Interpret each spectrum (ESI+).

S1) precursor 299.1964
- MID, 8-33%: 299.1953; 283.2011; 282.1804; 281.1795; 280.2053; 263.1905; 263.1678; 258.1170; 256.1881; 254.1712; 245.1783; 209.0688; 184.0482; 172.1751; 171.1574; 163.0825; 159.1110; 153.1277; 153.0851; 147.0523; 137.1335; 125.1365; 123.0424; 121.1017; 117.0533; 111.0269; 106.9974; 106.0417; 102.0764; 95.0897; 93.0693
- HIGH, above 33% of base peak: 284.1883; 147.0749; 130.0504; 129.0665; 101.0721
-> Composition C15H27N2O4+; not identified further. Class: Carboxylic acids and derivatives. Estimated probability 0.92. RT = 4.0 min

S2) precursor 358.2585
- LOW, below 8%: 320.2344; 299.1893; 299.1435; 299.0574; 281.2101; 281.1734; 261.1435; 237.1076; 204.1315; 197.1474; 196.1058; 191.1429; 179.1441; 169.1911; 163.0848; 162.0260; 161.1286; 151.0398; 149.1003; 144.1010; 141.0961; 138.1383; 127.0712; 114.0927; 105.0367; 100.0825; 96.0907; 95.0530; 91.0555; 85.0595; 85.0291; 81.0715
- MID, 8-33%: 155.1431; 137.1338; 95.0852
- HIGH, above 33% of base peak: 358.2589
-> Fragments are those of a acylcarnitine. Mass fits CAR 12:1;O, C19H35NO5, as [M+H]+. Only the carbons, unsaturation and extra oxygens of the chain are known. RT = 4.1 min

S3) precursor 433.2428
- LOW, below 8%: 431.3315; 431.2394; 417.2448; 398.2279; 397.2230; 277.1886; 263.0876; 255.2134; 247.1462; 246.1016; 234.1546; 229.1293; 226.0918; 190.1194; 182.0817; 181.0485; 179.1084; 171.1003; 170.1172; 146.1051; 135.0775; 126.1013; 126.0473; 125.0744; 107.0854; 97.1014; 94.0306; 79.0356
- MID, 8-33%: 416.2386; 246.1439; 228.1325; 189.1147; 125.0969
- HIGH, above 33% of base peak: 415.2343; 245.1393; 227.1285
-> Fragment formulas: 415.2343 C21H35O8+, 245.1393 C12H21O5+, 227.1285 C12H19O4+, 125.0969 C8H13O+. Tentative composition C21H37O9+. RT = 4.3 min

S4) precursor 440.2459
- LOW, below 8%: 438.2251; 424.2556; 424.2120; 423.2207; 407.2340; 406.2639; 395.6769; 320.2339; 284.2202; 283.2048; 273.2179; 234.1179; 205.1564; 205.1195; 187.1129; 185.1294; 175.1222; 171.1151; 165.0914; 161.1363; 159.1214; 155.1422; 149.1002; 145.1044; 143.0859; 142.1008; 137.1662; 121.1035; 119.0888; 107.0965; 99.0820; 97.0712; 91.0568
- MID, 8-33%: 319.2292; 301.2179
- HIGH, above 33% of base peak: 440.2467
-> Assigned ions: 423.2207 C23H35O5S+, 283.2048 C20H27O+, 159.1214 C9H19S+, 91.0568 C4H11S+. Composition C23H38NO5S+; not identified further. Estimated probability 0.91. RT = 4.3 min

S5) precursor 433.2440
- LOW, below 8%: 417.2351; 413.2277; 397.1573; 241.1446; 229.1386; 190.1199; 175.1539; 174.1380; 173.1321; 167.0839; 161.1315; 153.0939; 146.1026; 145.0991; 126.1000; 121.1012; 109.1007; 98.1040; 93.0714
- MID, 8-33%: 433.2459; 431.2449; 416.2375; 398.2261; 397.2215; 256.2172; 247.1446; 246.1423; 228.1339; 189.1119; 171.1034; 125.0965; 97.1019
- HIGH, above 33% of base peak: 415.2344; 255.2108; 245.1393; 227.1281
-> Tentative composition C21H37O9+. RT = 4.3 min

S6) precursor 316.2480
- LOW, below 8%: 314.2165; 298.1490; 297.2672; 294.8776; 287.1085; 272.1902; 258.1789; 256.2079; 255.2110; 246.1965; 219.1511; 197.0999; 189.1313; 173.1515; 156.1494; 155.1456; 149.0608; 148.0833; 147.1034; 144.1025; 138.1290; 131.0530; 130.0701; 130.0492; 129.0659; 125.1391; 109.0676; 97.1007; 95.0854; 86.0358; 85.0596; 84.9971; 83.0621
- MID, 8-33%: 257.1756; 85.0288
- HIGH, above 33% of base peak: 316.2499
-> Fragments are those of a acylcarnitine. Mass fits CAR 10:0, C17H33NO4, as [M+H]+. RT = 4.3 min

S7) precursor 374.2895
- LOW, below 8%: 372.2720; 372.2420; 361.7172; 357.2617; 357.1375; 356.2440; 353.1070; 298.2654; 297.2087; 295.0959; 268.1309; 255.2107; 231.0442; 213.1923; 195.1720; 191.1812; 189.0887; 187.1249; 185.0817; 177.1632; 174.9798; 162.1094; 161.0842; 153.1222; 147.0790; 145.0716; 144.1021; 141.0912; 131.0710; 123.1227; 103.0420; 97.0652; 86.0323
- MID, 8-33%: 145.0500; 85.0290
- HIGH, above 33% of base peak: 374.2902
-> CAR 13:0;O, C20H39NO5, [M+H]+; acylcarnitine by its class-specific fragments. The places of the oxygens and of any double bond are not determined. RT = 4.6 min

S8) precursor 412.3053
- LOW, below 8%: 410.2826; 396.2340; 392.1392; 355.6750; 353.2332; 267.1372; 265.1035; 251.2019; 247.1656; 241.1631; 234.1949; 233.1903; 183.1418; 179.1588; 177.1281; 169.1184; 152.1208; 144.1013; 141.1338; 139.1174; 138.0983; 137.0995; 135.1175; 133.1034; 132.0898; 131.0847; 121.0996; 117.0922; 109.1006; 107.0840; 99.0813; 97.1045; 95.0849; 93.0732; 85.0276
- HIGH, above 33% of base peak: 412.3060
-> Peaks explained: 251.2019 C16H27O2+, 233.1903 C16H25O+, 135.1175 C10H15+, 131.0847 C10H11+, 99.0813 C6H11O+, 85.0276 C4H5O2+. Lipid: CAR 16:2;O (C23H41NO5, [M+H]+). The places of the oxygens and of any double bond are not determined. RT = 4.6 min

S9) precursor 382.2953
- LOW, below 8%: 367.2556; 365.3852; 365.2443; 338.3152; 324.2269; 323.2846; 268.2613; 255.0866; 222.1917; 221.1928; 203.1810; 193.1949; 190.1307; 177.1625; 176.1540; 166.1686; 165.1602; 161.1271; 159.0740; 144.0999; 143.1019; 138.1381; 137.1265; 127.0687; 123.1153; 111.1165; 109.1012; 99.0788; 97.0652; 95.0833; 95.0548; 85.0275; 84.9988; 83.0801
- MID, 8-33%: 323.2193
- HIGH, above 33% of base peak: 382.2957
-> Level 3: CAR 15:2 | C22H39NO4 | [M+H]+. The chain is known only by its carbons and double bonds. RT = 5.2 min

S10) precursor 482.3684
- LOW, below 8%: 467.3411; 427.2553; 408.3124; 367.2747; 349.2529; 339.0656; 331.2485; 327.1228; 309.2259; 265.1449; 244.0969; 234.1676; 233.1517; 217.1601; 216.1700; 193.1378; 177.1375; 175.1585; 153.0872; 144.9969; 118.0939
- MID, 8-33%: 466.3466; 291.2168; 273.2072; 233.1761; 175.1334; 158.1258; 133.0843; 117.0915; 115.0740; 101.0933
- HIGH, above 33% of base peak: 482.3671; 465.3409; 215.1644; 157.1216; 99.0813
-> Assigned ions: 465.3409 C24H49O8+, 215.1644 C12H23O3+, 157.1216 C9H17O2+, 99.0813 C6H11O+. Ion C24H52NO8+, likely [M+NH4]+ of C24H48O8; structure open. Estimated probability 0.95. RT = 5.3 min.
Chance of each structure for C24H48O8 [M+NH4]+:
- CCC(C)(C)C(=O)OCCCOCCCOCCCOCCCOCCCOCCCO 10%
- C=CCOCC(C)OCC(C)OCC(C)OCC(C)OCC(C)OCC(C)OCC(C)O (in silico) 9%
- none of these 81%

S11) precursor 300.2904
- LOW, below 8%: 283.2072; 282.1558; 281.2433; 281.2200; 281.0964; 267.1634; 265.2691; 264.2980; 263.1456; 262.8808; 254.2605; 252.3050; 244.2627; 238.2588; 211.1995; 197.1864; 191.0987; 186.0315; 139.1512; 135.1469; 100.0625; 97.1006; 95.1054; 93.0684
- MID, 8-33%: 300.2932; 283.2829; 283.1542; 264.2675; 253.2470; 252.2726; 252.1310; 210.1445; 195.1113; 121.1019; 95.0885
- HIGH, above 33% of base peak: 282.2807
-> Assigned ions: 282.2807 C18H36NO+, 264.2675 C18H34N+, 244.2627 C15H34NO+, 121.1019 C9H13+, 97.1006 C7H13+, 93.0684 C7H9+. Composition C18H38NO2+; not identified further. Estimated probability 0.99. RT = 5.5 min

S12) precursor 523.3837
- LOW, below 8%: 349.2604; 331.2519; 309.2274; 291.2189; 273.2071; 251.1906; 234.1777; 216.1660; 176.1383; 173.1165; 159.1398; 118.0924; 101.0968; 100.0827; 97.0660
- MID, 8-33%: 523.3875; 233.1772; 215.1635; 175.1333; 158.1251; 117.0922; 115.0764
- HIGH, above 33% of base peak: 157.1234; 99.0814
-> Ion C27H55O9+, likely [M+H]+ of C27H54O9; structure open. Class: Organooxygen compounds. Estimated probability 0.95. RT = 5.7 min.
Chance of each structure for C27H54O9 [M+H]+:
- C=CCOCC(C)OCC(C)OCC(C)OCC(C)OCC(C)OCC(C)OCC(C)OCC(C)O (in silico) 14%
- C=CCOC(C)COC(C)COC(C)COC(C)COC(C)COC(C)COC(C)COC(C)CO (in silico) 4%
- none of these 82%

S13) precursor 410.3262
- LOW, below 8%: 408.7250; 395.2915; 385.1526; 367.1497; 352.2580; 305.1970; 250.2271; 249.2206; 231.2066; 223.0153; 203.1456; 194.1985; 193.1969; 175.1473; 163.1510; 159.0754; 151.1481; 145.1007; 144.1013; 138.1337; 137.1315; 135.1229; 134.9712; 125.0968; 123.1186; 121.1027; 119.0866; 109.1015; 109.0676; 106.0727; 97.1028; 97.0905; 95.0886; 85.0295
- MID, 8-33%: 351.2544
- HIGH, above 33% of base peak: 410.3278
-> Fragments: 351.2544 C21H35O4+, 249.2206 C17H29O+, 109.1015 C8H13+, 85.0295 C4H5O2+. Fragments are those of a acylcarnitine. Mass fits CAR 17:2, C24H43NO4, as [M+H]+. RT = 5.8 min

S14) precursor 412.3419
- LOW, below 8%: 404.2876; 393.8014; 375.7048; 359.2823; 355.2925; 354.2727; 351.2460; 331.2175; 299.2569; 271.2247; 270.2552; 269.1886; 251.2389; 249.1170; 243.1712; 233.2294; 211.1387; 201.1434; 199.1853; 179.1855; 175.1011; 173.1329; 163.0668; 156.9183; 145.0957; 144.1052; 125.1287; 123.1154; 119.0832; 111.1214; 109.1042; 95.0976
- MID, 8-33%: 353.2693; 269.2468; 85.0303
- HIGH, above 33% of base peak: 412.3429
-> Main product ions: 353.2693 C21H37O4+, 271.2247 C16H31O3+, 269.2468 C17H33O2+, 251.2389 C17H31O+, 123.1154 C9H15+, 85.0303 C4H5O2+. Composition C24H46NO4+; not identified further. Class: Fatty Acyls. Estimated probability 0.95. RT = 6.1 min

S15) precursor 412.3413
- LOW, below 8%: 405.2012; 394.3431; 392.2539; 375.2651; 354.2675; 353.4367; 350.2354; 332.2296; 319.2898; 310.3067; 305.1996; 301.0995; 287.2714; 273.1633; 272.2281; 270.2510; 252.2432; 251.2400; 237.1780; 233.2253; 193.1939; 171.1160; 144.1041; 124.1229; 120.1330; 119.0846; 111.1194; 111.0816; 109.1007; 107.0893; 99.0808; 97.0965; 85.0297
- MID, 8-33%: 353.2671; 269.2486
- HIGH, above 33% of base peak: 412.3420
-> Assigned ions: 353.2671 C21H37O4+, 269.2486 C17H33O2+, 251.2400 C17H31O+. Composition C24H46NO4+; not identified further. Class: Fatty Acyls. Estimated probability 0.95. RT = 6.1 min

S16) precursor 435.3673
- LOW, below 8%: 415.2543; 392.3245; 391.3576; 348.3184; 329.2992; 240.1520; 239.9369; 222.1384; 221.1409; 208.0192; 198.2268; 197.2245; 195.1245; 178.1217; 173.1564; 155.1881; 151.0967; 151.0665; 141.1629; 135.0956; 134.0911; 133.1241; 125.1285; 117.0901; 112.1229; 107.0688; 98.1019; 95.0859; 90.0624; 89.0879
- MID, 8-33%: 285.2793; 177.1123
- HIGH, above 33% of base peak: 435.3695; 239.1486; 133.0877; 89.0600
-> Ion C24H51O6+, likely [M+H]+ of C24H50O6; structure open. Class: Organooxygen compounds. Estimated probability 0.94. RT = 7.3 min.
Chance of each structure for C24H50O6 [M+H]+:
- CCCCCCCCCCCCCCOCCOCCOCCOCCOCCO 47%
- none of these 53%

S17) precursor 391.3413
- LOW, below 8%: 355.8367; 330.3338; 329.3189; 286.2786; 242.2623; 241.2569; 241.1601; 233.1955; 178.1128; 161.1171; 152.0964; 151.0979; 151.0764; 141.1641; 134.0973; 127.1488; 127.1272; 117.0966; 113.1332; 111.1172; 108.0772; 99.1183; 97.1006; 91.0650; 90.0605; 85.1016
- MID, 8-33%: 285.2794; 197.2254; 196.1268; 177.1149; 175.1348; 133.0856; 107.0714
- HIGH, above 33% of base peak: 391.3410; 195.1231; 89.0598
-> Ion C22H47O5+, likely [M+H]+ of C22H46O5; structure open. Class: Organooxygen compounds. Estimated probability 0.95. RT = 7.4 min.
Chance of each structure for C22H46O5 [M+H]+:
- 2-[2-[2-(2-tetradecoxyethoxy)ethoxy]ethoxy]ethanol, CCCCCCCCCCCCCCOCCOCCOCCOCCO 48%
- none of these 52%

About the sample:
Organism: Homo sapiens
Instrument: maXis
Study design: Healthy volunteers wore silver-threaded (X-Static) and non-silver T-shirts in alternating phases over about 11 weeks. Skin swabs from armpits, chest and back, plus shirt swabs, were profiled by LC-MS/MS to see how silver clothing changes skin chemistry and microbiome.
Material: skin swab, armpit
Clinical group: healthy
Method: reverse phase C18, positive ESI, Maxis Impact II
Time: Week 9
Dataset: Lululemon clothes study
